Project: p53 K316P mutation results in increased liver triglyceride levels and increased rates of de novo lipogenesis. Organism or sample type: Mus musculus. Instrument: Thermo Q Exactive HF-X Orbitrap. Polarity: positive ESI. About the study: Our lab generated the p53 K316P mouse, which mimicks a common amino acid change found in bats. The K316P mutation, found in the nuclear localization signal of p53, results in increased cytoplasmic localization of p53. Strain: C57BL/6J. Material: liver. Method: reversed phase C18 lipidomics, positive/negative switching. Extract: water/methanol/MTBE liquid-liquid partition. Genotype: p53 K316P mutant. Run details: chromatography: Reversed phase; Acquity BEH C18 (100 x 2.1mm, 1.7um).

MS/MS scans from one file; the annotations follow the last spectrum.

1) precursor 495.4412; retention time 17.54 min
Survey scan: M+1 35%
495.4423[938](C31H59O4+ (precursor)) 439.2005[98] 383.1423[85] 327.0788[75] 211.2058[401](C14H27O+) 137.1322[123](C10H17+) 123.1171[238](C9H15+) 111.1170[133](C8H15+) 109.1016[467](C8H13+) 97.1015[187](C7H13+) 95.0860[720](C7H11+) 89.0602[45] 85.1018[541](C6H13+) 83.0861[215](C6H11+) 81.0704[394](C6H9+) 71.0862[799](C5H11+) 69.0705[286](C5H9+) 67.0549[216](C5H7+) 57.0706[999](C4H9+)
2) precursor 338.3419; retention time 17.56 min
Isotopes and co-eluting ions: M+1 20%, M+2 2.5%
338.3415[999](C22H44NO+ (precursor)) 321.3160[276](C22H41O+ (loss of NH3)) 303.3044[250](C22H39+ (loss of H2O + NH3)) 191.1792[47] 177.1639[66](C13H21+) 163.1480[96](C12H19+) 156.1389[54](C9H18NO+) 149.1323[148](C11H17+) 142.1224[68](C8H16NO+) 139.1480[43](C10H19+) 139.1118[69](C9H15O+) 137.1322[46](C10H17+) 135.1166[172](C10H15+) 128.1072[95](C7H14NO+) 125.1326[92](C9H17+) 125.0965[84](C8H13O+) 123.1170[101](C9H15+) 121.1016[145](C9H13+) 114.0918[135](C6H12NO+) 111.1172[237](C8H15+) 111.0808[93](C7H11O+) 109.1014[186](C8H13+) 107.0857[69](C8H11+) 100.0763[115](C5H10NO+) 97.1016[389](C7H13+) 97.0655[108](C6H9O+) 95.0860[240](C7H11+) 93.0704[59](C7H9+) 85.1017[131](C6H13+) 83.0861[388](C6H11+) 81.0705[194](C6H9+) 71.0861[184](C5H11+) 69.0705[311](C5H9+) 67.0548[72](C5H7+) 57.0706[243](C4H9+) 55.0548[85](C4H7+)
3) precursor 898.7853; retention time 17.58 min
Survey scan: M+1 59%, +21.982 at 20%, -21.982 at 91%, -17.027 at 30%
712.8767[67] 625.5156[60] 603.5326[116] 601.5193[999](C39H69O4+) 600.5045[62] 599.5031[684](C39H67O4+) 577.5137[60] 575.4962[43] 337.2737[65](C21H37O3+) 265.2525[73](C18H33O+) 263.2367[121](C18H31O+) 175.1479[56](C13H19+) 163.1480[77](C12H19+) 161.1331[50](C12H17+) 151.1481[41](C11H19+) 149.1325[103](C11H17+) 147.1165[70](C11H15+) 137.1319[47] 135.1170[106](C10H15+) 133.1012[71](C10H13+) 123.1170[145](C9H15+) 121.1014[165](C9H13+) 119.0860[56](C9H11+) 111.1171[44](C8H15+) 109.1016[258](C8H13+) 107.0860[126](C8H11+) 97.1016[132](C7H13+) 95.0860[446](C7H11+) 93.0703[152](C7H9+) 91.0544[45](C7H7+) 83.0860[179](C6H11+) 81.0705[482](C6H9+) 79.0548[115](C6H7+) 71.0862[45](C5H11+) 69.0705[163](C5H9+) 67.0549[353](C5H7+)
4) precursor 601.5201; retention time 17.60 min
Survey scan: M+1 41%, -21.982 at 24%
601.5181[999](C39H69O4+ (precursor)) 265.2532[139](C18H33O+) 263.2384[124](C18H31O+) 247.2431[60](C18H31+) 175.1483[60](C13H19+) 165.1639[44](C12H21+) 163.1481[82](C12H19+) 161.1325[64](C12H17+) 153.1270[51](C10H17O+) 151.1484[52](C11H19+) 149.1324[119](C11H17+) 147.1172[65](C11H15+) 137.1328[92](C10H17+) 135.1169[236](C10H15+) 133.1013[83](C10H13+) 123.1170[231](C9H15+) 121.1013[291](C9H13+) 119.0858[47](C9H11+) 111.1171[89](C8H15+) 109.1015[470](C8H13+) 107.0858[160](C8H11+) 105.0701[55](C8H9+) 97.1016[241](C7H13+) 95.0860[876](C7H11+) 93.0704[223](C7H9+) 91.0545[75](C7H7+) 89.0602[58] 85.1017[42](C6H13+) 83.0861[366](C6H11+) 81.0705[830](C6H9+) 79.0548[149](C6H7+) 71.0861[97](C5H11+) 69.0706[438](C5H9+) 67.0549[608](C5H7+) 57.0706[136](C4H9+) 55.0550[210](C4H7+)
5) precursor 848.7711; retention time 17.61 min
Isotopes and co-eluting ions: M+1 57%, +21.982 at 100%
577.5192[228](C37H69O4+) 575.5030[999](C37H67O4+) 551.5043[420](C35H67O4+) 549.4871[308] 313.2735[82](C19H37O3+) 282.9965[70] 135.1174[129](C10H15+) 133.0854[147] 123.1171[115](C9H15+) 121.1021[75](C9H13+) 109.1017[217](C8H13+) 107.0862[81](C8H11+) 100.1127[77](C6H14N+) 97.1020[151](C7H13+) 95.0858[496](C7H11+) 89.0602[243] 87.0447[100](C4H7O2+) 85.1016[95](C6H13+) 84.9908[84] 83.0861[172](C6H11+) 81.0705[325](C6H9+) 73.0650[76](C4H9O+) 71.0863[286](C5H11+) 69.0706[190](C5H9+) 67.0550[191](C5H7+) 60.9971[97] 60.9938[167] 59.0500[94](C3H7O+)
6) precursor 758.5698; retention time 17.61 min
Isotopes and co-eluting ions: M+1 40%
184.0734[999](C5H15NO4P+) 86.0971[83](C5H12N+)
7) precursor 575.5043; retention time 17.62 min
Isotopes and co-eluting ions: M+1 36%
575.5041[999](C37H67O4+ (precursor)) 313.2748[36](C19H37O3+) 302.2087[37] 263.2373[115](C18H31O+) 245.2265[41](C18H29+) 239.2361[106] 163.1488[53](C12H19+) 161.1326[54](C12H17+) 151.1481[58](C11H19+) 149.1329[65](C11H17+) 147.1171[60](C11H15+) 137.1327[119](C10H17+) 135.1171[98](C10H15+) 133.1016[51](C10H13+) 123.1170[264](C9H15+) 121.1014[175](C9H13+) 119.0859[59](C9H11+) 111.1174[53](C8H15+) 111.0809[35](C7H11O+) 109.1016[388](C8H13+) 107.0857[102](C8H11+) 105.0705[41](C8H9+) 99.0814[34](C6H11O+) 97.1017[208](C7H13+) 95.0861[783](C7H11+) 93.0705[143](C7H9+) 91.0549[49](C7H7+) 85.1017[251](C6H13+) 83.0861[362](C6H11+) 81.0705[678](C6H9+) 79.0546[84](C6H7+) 71.0862[373](C5H11+) 69.0706[249](C5H9+) 67.0549[480](C5H7+) 57.0706[432](C4H9+) 55.0549[131](C4H7+)
8) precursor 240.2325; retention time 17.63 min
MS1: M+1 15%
240.2323[999](C15H30NO+ (precursor)) 212.0888[5] 183.1744[31](C12H23O+ (loss of C3H7N)) 109.1017[11](C8H13+) 95.0861[10](C7H11+) 85.1015[8](C6H13+) 71.0860[6](C5H11+) 58.0658[13](C3H8N+) 57.0707[9](C4H9+)
9) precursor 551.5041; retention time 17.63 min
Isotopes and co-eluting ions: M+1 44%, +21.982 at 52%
551.5023[999](C35H67O4+ (precursor)) 495.2642[188] 439.2038[198] 383.1401[114] 327.0760[60] 302.2040[85] 239.2367[176](C16H31O+) 215.0207[218] 214.9946[123] 137.1324[59](C10H17+) 123.1168[134](C9H15+) 111.1167[74](C8H15+) 109.1016[392](C8H13+) 99.1172[55](C7H15+) 97.1016[175](C7H13+) 95.0860[466](C7H11+) 89.0602[72] 85.1017[485](C6H13+) 83.0860[314](C6H11+) 81.0704[346](C6H9+) 71.0862[614](C5H11+) 69.0704[193](C5H9+) 67.0550[206](C5H7+) 60.9208[47] 60.9179[76] 57.0706[839](C4H9+) 55.0549[72](C4H7+)
10) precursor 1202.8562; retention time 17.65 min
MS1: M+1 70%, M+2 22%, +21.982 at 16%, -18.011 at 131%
1185.8401[152] 1184.8442[145](C62H110N11O11+ (loss of H2O)) 1071.7478[187](C57H99N8O11+) 694.4810[135] 676.4803[180] 675.4778[260] 548.3806[120] 524.3807[233] 449.3110[151] 426.3140[120](C26H40N3O2+) 425.3145[738] 397.2799[277] 326.2446[148](C17H32N3O3+) 323.2332[422](C18H31N2O3+) 322.2122[293] 298.2131[509](C15H28N3O3+) 270.1831[178](C13H24N3O3+) 269.1867[165](C14H25N2O3+) 255.2065[121] 251.1743[242](C10H19N8+) 241.1913[185](C13H25N2O2+) 224.1647[999](C13H22NO2+) 223.1806[121](C13H23N2O+) 212.1278[305](C9H16N4O2+•) 210.1490[282](C12H20NO2+) 199.1443[774](C10H19N2O2+) 194.1177[182](C11H16NO2+) 171.1491[360](C9H19N2O+) 166.1228[156](C10H16NO+) 156.1380[309](C9H18NO+) 156.1020[526](C8H14NO2+) 142.0861[337](C7H12NO2+) 128.1070[313](C7H14NO+) 114.0915[297](C6H12NO+) 100.1126[724](C6H14N+) 100.0394[184](C4H6NO2+)
11) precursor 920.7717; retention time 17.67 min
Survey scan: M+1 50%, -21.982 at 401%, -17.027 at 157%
612.1527[349] 599.5004[400] 575.5032[999](C37H67O4+) 401.4541[332] 307.8660[389] 302.1597[734](C14H24NO6+) 293.9874[407] 194.1519[301] 175.1490[364](C13H19+) 172.1683[292] 109.1018[417](C8H13+) 95.0862[728](C7H11+) 93.0703[578](C7H9+) 91.0550[436](C7H7+) 89.0605[956] 88.1130[369] 85.1018[319](C6H13+) 83.0860[458](C6H11+) 81.0707[886](C6H9+) 79.0552[423](C6H7+) 71.0863[656](C5H11+) 67.0549[628](C5H7+)
12) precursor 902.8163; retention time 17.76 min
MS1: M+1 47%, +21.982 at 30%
778.4025[89] 605.5482[161] 604.5325[99](C38H70NO4+) 603.5357[999](C39H71O4+) 602.5211[95] 601.5142[127] 463.0468[88] 265.2525[133](C18H33O+) 202.0242[94] 200.2176[87] 135.1169[106](C10H15+) 133.0862[104] 121.1022[101](C9H13+) 111.1173[116](C8H15+) 109.1012[115](C8H13+) 97.1019[161](C7H13+) 95.0862[255](C7H11+) 89.0603[155] 87.0446[92](C4H7O2+) 83.0859[163](C6H11+) 81.0704[294](C6H9+) 79.9455[74] 69.0708[160](C5H9+)

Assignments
1 (495.4412): The ion is C31H59O4+. Class: Glycerolipids.
2 (338.3419): The ion is C22H44NO+. Class: Fatty Acyls. May be an in-source fragment.
3 (898.7853): [M+NH4]+ of TG 54:5, C57H100O6 (rule-based lipid annotation).
4 (601.5201): The ion is C39H69O4+. Class: Glycerolipids.
5 (848.7711): Lipid: TG 50:2 (C53H98O6, [M+NH4]+).
6 (758.5698): Level 3: PC 34:2 | C42H80NO8P | [M+H]+. Sum composition; the individual chains are not resolved.
7 (575.5043): The ion is C37H67O4+. Class: Glycerolipids. Co-elutes with 5, which gives this ion as a fragment: possibly formed in the source.
8 (240.2325): The ion is C15H30NO+.
9 (551.5041): The ion is C35H67O4+. Class: Glycerolipids.
10 (1202.8562): Ion C62H112N11O12+, likely [M+H]+ of C62H111N11O12; structure open. Class: Peptidomimetics.
11 (920.7717): The ion is C59H102NO6+. Class: Glycerolipids.
12 (902.8163): triacylglycerol; TG 54:3; C57H104O6; [M+NH4]+.
